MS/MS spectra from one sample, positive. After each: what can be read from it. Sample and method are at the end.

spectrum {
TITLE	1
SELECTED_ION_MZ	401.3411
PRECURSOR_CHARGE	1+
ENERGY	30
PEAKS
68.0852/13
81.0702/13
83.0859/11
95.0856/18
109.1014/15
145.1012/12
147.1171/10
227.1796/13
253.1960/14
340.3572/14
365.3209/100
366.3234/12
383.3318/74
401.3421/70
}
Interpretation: Composition C27H45O2+; not identified further. RT 13.4 min.
Peak assignments: 401.3421 C27H45O2+ (precursor) | 383.3318 C27H43O+ (loss of H2O) | 365.3209 C27H41+ (loss of 2 H2O) | 227.1796 C17H23+ | 147.1171 C11H15+ | 145.1012 C11H13+ | 109.1014 C8H13+ | 95.0856 C7H11+ | 83.0859 C6H11+ | 81.0702 C6H9+

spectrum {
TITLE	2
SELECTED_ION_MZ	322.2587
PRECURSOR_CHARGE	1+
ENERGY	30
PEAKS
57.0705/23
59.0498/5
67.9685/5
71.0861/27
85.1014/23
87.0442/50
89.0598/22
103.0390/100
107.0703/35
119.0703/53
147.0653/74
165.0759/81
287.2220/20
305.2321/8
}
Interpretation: Ion C16H36NO5+, likely [M+NH4]+ of C16H32O5; structure open. RT 13.5 min.
Peak assignments: 305.2321 C16H33O5+ (loss of NH3) | 287.2220 C16H31O4+ (loss of H2O + NH3) | 165.0759 C6H13O5+ | 147.0653 C6H11O4+ | 119.0703 C5H11O3+ | 107.0703 C4H11O3+ | 103.0390 C4H7O3+ | 89.0598 C4H9O2+ | 87.0442 C4H7O2+ | 85.1014 C6H13+ | 71.0861 C5H11+ | 59.0498 C3H7O+ | 57.0705 C4H9+
Candidates for C16H32O5 [M+NH4]+, with the chance of each: 2-[2-(2-decoxyethoxy)ethoxy]acetic acid, CCCCCCCCCCOCCOCCOCC(=O)O (in silico): 0.13 | something else: 0.87

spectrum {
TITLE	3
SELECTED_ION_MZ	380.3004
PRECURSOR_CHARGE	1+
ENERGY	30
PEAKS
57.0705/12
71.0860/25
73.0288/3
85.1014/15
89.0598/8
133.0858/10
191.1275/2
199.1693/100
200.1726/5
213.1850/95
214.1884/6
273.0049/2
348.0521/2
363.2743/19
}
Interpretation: Composition C19H42NO6+; not identified further. Class: Fatty Acyls. RT 13.4 min.
Peak assignments: 363.2743 C19H39O6+ (loss of NH3) | 199.1693 C12H23O2+ | 89.0598 C4H9O2+ | 85.1014 C6H13+ | 71.0860 C5H11+ | 57.0705 C4H9+

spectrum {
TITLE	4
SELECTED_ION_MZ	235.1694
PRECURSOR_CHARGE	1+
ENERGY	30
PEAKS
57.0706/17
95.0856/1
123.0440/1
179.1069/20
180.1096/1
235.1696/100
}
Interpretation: Composition C15H23O2+; not identified further. RT 13.5 min.
Peak assignments: 235.1696 C15H23O2+ (precursor) | 179.1069 C11H15O2+ (loss of C4H8) | 123.0440 C7H7O2+ | 57.0706 C4H9+

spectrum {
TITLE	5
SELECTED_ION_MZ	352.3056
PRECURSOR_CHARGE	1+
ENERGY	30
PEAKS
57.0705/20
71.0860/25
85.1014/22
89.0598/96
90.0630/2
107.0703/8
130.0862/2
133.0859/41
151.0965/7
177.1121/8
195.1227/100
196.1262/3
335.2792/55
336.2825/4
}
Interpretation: Ion C18H42NO5+, likely [M+NH4]+ of C18H38O5; structure open. RT 13.5 min.
Peak assignments: 335.2792 C18H39O5+ (loss of NH3) | 195.1227 C8H19O5+ | 151.0965 C6H15O4+ | 107.0703 C4H11O3+ | 85.1014 C6H13+ | 71.0860 C5H11+ | 57.0705 C4H9+
Candidates for C18H38O5 [M+NH4]+, with the chance of each: 2-[2-[2-(2-decoxyethoxy)ethoxy]ethoxy]ethanol, CCCCCCCCCCOCCOCCOCCOCCO: 0.37 | 2-[2-[2-[2-(8-methylnonoxy)ethoxy]ethoxy]ethoxy]ethanol, CC(C)CCCCCCCOCCOCCOCCOCCO: 0.05 | something else: 0.58

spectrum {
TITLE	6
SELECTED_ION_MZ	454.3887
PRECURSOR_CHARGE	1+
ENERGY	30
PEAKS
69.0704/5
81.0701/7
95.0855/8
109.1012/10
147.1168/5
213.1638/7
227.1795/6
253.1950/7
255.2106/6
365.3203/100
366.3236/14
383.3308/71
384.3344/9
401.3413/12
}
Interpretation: Composition C27H52NO4+; not identified further. RT 13.4 min.
Peak assignments: 401.3413 C27H45O2+ (loss of 2 H2O + NH3) | 383.3308 C27H43O+ (loss of H9NO3) | 365.3203 C27H41+ (loss of H11NO4) | 227.1795 C17H23+ | 213.1638 C16H21+ | 147.1168 C11H15+ | 109.1012 C8H13+ | 95.0855 C7H11+ | 81.0701 C6H9+ | 69.0704 C5H9+

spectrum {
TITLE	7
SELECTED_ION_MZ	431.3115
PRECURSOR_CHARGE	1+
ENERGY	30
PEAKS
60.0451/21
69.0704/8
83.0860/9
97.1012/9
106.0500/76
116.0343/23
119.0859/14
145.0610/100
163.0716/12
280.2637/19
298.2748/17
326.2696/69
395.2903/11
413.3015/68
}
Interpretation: Ion C22H43N2O6+, likely [M+H]+ of C22H42N2O6; structure open. Class: Carboxylic acids and derivatives. RT 13.4 min.
Peak assignments: 413.3015 C22H41N2O5+ (loss of H2O) | 395.2903 C22H39N2O4+ (loss of 2 H2O) | 326.2696 C19H36NO3+ | 298.2748 C18H36NO2+ | 280.2637 C18H34NO+ | 163.0716 C5H11N2O4+ | 145.0610 C5H9N2O3+ | 119.0859 C9H11+ | 116.0343 C4H6NO3+ | 106.0500 C3H8NO3+ | 97.1012 C7H13+ | 83.0860 C6H11+ | 69.0704 C5H9+ | 60.0451 C2H6NO+
Candidates for C22H42N2O6 [M+H]+, with the chance of each: N-3-hydroxy-13-methyl-hexadecanoyl glycyl-serine, CC(C)CCCCCCCCCCCC(O)CC(=O)NCC(=O)NC(CO)C(=O)O: 0.30 | CCCCCCCCCCCCCCC(O)CC(=O)NCC(=O)NC(CO)C(=O)O (in silico): 0.03 | CCCC(C)CCCCCCCCCC(O)CC(=O)NCC(=O)NC(CO)C(=O)O: 0.03 | something else: 0.64

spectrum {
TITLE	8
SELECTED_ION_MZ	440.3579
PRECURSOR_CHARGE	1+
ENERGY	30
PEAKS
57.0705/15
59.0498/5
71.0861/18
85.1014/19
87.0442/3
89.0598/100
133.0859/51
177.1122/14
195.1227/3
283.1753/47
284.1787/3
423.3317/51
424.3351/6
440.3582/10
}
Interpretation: Ion C22H50NO7+, likely [M+NH4]+ of C22H46O7; structure open. Class: Organooxygen compounds. RT 13.5 min.
Peak assignments: 440.3582 C22H50NO7+ (precursor) | 423.3317 C22H47O7+ (loss of NH3) | 283.1753 C12H27O7+ | 177.1122 C8H17O4+ | 89.0598 C4H9O2+ | 85.1014 C6H13+ | 71.0861 C5H11+ | 59.0498 C3H7O+ | 57.0705 C4H9+
Candidates for C22H46O7 [M+NH4]+, with the chance of each: CCCCCCCCCCOCCOCCOCCOCCOCCOCCO: 0.45 | CC(C)CCCCCCCOCCOCCOCCOCCOCCOCCO: 0.06 | something else: 0.49

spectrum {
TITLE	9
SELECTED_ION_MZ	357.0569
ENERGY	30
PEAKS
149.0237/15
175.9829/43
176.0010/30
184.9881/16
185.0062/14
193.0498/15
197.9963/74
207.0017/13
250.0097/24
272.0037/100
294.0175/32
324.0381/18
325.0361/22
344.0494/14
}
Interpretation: Unassigned. RT 13.5 min.

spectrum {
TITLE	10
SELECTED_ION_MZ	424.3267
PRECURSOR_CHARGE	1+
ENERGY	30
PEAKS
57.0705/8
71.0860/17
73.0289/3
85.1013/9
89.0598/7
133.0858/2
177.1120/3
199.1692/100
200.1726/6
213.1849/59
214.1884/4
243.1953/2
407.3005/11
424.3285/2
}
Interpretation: Ion C21H46NO7+, likely [M+NH4]+ of C21H42O7; structure open. RT 13.4 min.
Peak assignments: 424.3285 C21H46NO7+ (precursor) | 407.3005 C21H43O7+ (loss of NH3) | 213.1849 C13H25O2+ | 199.1692 C12H23O2+ | 89.0598 C4H9O2+ | 85.1013 C6H13+ | 71.0860 C5H11+ | 57.0705 C4H9+

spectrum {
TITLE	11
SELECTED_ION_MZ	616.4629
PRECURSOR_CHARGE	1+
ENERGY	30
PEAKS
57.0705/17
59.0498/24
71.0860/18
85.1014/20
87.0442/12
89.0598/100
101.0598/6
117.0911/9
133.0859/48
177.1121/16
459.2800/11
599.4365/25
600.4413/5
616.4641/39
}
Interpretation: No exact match. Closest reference: Polidocanol, CCCCCCCCCCCCOCCOCCOCCOCCOCCOCCOCCOCCOCCO ([M+NH4]+ 600.4681), shifted by +15.9949 (+O). Likely C30H62O11, observed as [M+NH4]+. Reads as an extra oxygen (hydroxylated or oxidized form). Treat the relationship as a lead only. RT 13.5 min.
Peak assignments: 616.4641 C30H66NO11+ (precursor) | 599.4365 C30H63O11+ (loss of NH3) | 177.1121 C8H17O4+ | 117.0911 C6H13O2+ | 89.0598 C4H9O2+ | 87.0442 C4H7O2+ | 85.1014 C6H13+ | 71.0860 C5H11+ | 59.0498 C3H7O+ | 57.0705 C4H9+

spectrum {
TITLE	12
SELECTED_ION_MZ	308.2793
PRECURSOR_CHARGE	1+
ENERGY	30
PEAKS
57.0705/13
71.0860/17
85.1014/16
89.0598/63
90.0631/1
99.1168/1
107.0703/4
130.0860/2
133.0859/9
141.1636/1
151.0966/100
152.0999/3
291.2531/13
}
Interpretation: Ion C16H38NO4+, likely [M+NH4]+ of C16H34O4; structure open. RT 13.5 min.
Peak assignments: 291.2531 C16H35O4+ (loss of NH3) | 151.0966 C6H15O4+ | 107.0703 C4H11O3+ | 85.1014 C6H13+ | 71.0860 C5H11+ | 57.0705 C4H9+
Candidates for C16H34O4 [M+NH4]+, with the chance of each: 2-[2-(2-decoxyethoxy)ethoxy]ethanol, CCCCCCCCCCOCCOCCOCCO: 0.49 | 2-[2-[2-(8-methylnonoxy)ethoxy]ethoxy]ethanol, CC(C)CCCCCCCOCCOCCOCCO: 0.14 | 2-[2-[2-(3-methylnonoxy)ethoxy]ethoxy]ethanol, CCCCCCC(C)CCOCCOCCOCCO: 0.06 | 2-[2-[2-(7-methylnonoxy)ethoxy]ethoxy]ethanol, CCC(C)CCCCCCOCCOCCOCCO: 0.04 | something else: 0.27

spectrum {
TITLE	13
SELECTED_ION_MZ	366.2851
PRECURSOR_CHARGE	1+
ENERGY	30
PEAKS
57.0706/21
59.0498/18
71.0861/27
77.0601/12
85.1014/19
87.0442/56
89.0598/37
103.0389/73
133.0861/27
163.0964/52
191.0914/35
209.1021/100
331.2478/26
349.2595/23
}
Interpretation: Ion C18H40NO6+, likely [M+NH4]+ of C18H36O6; structure open. RT 13.4 min.
Peak assignments: 349.2595 C18H37O6+ (loss of NH3) | 331.2478 C18H35O5+ (loss of H2O + NH3) | 209.1021 C8H17O6+ | 191.0914 C8H15O5+ | 163.0964 C7H15O4+ | 103.0389 C4H7O3+ | 89.0598 C4H9O2+ | 87.0442 C4H7O2+ | 85.1014 C6H13+ | 77.0601 C3H9O2+ | 71.0861 C5H11+ | 59.0498 C3H7O+ | 57.0706 C4H9+
Candidates for C18H36O6 [M+NH4]+, with the chance of each: CCCCCCCCCCOC(=O)COCCOCCOCCO (in silico): 0.19 | something else: 0.81

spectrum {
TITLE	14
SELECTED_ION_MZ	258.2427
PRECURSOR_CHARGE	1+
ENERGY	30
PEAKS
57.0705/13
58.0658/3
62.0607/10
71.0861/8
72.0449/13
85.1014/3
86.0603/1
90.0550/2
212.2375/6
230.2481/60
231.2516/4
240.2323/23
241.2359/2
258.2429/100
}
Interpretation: Ion C15H32NO2+, likely [M+H]+ of C15H31NO2; structure open. RT 13.5 min.
Peak assignments: 258.2429 C15H32NO2+ (precursor) | 240.2323 C15H30NO+ (loss of H2O) | 230.2481 C14H32NO+ (loss of CO) | 212.2375 C14H30N+ (loss of CH2O2) | 85.1014 C6H13+ | 72.0449 C3H6NO+ | 71.0861 C5H11+ | 62.0607 C2H8NO+ | 58.0658 C3H8N+ | 57.0705 C4H9+
Candidates for C15H31NO2 [M+H]+, with the chance of each: CCCCCCCCCCCCN(C=O)CCO (in silico): 0.20 | something else: 0.80

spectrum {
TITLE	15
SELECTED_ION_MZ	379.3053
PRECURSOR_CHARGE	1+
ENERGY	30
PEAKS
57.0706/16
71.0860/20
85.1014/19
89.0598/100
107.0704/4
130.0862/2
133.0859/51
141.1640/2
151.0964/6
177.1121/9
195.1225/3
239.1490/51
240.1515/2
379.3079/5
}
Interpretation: Composition C20H43O6+; not identified further. RT 13.5 min.
Peak assignments: 379.3079 C20H43O6+ (precursor) | 239.1490 C10H23O6+ | 177.1121 C8H17O4+ | 151.0964 C6H15O4+ | 89.0598 C4H9O2+ | 85.1014 C6H13+ | 71.0860 C5H11+ | 57.0706 C4H9+

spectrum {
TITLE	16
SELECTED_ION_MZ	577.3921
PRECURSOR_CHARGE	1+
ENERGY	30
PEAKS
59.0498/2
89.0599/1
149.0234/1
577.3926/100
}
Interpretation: Ion C28H58NaO10+, likely [M+Na]+ of C28H58O10; structure open. Class: Organooxygen compounds. Another ion of the same compound would help confirm this. RT 13.5 min.
Peak assignments: 577.3926 C28H58NaO10+ (precursor) | 149.0234 C8H5O3+ | 89.0599 C4H9O2+ | 59.0498 C3H7O+

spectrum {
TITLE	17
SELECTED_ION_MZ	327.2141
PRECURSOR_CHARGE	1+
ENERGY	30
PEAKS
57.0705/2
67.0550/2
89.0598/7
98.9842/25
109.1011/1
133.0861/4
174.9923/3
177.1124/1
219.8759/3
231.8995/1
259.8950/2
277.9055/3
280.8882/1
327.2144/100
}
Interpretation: Ion C16H32NaO5+, likely [M+Na]+ of C16H32O5; structure open. Another ion of the same compound would help confirm this. RT 13.5 min.
Peak assignments: 327.2144 C16H32NaO5+ (precursor) | 177.1124 C8H17O4+ | 109.1011 C8H13+ | 89.0598 C4H9O2+ | 67.0550 C5H7+ | 57.0705 C4H9+

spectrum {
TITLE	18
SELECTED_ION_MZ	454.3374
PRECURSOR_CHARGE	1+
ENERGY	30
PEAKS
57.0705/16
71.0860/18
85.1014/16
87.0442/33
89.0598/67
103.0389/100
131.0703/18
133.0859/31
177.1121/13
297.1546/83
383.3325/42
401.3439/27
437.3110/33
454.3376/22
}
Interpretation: Ion C22H48NO8+, likely [M+NH4]+ of C22H44O8; structure open. RT 13.5 min.
Peak assignments: 454.3376 C22H48NO8+ (precursor) | 437.3110 C22H45O8+ (loss of NH3) | 297.1546 C12H25O8+ | 177.1121 C8H17O4+ | 131.0703 C6H11O3+ | 103.0389 C4H7O3+ | 89.0598 C4H9O2+ | 87.0442 C4H7O2+ | 85.1014 C6H13+ | 71.0860 C5H11+ | 57.0705 C4H9+
Candidates for C22H44O8 [M+NH4]+, with the chance of each: CCCCCCCCCCOCCOCCOCCOCCOCCOCC(=O)O: 0.10 | CCCCCCCCCCOC(=O)COCCOCCOCCOCCOCCO (in silico): 0.03 | something else: 0.87

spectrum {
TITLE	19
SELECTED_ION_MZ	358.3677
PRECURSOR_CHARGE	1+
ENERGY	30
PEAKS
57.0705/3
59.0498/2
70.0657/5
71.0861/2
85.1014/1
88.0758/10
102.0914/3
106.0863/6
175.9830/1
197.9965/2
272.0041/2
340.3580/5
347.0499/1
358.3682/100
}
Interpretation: Composition C22H48NO2+; not identified further. RT 13.4 min.
Peak assignments: 358.3682 C22H48NO2+ (precursor) | 340.3580 C22H46NO+ (loss of H2O) | 85.1014 C6H13+ | 71.0861 C5H11+ | 59.0498 C3H7O+ | 57.0705 C4H9+

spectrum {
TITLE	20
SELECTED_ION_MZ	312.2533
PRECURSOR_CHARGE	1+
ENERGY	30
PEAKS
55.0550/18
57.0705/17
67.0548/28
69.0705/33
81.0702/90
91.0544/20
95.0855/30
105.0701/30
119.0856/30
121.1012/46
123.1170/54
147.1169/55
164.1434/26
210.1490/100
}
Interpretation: Composition C18H34NO3+; not identified further. RT 13.4 min.
Peak assignments: 210.1490 C12H20NO2+ | 164.1434 C11H18N+ | 147.1169 C11H15+ | 123.1170 C9H15+ | 121.1012 C9H13+ | 119.0856 C9H11+ | 105.0701 C8H9+ | 95.0855 C7H11+ | 91.0544 C7H7+ | 81.0702 C6H9+ | 69.0705 C5H9+ | 67.0548 C5H7+ | 57.0705 C4H9+ | 55.0550 C4H7+

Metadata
Acquired on: Thermo Scientific Q Exactive Plus
